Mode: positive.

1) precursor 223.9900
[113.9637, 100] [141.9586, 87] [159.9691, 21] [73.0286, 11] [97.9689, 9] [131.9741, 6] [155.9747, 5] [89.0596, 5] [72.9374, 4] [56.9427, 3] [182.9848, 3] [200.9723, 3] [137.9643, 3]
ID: No confident match or formula. It comes off at 503 s.

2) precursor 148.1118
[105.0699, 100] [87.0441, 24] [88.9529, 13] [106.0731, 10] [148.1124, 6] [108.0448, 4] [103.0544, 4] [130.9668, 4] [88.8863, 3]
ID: Composition C10H14N+; not identified further. It comes off at 504 s.

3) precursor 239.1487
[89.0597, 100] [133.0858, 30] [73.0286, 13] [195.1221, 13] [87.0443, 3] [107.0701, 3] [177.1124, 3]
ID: Fragment formulas: 133.0858 C6H13O3+, 89.0597 C4H9O2+. Composition C10H23O6+; not identified further. Likely class: Organooxygen compounds. May be an in-source fragment. It comes off at 510 s.

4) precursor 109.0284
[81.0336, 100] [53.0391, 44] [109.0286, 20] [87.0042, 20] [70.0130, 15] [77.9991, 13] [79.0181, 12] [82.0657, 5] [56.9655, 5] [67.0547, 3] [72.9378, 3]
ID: Fragment formulas: 81.0336 C5H5O+, 79.0181 C5H3O+, 53.0391 C4H5+. Composition C6H5O2+; not identified further. It comes off at 538 s.
Ranked candidates for C6H4O2 [M+H]+: 1,4-benzoquinone, O=C1C=CC(=O)C=C1 (0.24); hex-2-en-4-ynedial, O=CC#CC=CC=O (0.21); 1,2-Benzoquinone, O=C1C=CC=CC1=O (0.06); not listed (0.49)

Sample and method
Source given for the study: environmental samples
Mass spectrometer: Q Exactive
Preparation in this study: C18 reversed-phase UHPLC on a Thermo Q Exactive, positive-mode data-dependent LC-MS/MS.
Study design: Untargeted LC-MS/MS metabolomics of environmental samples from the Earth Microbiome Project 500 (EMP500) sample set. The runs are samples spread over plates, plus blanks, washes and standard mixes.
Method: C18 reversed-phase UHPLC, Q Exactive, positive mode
Study: EMP 500 Metabolomics
MassIVE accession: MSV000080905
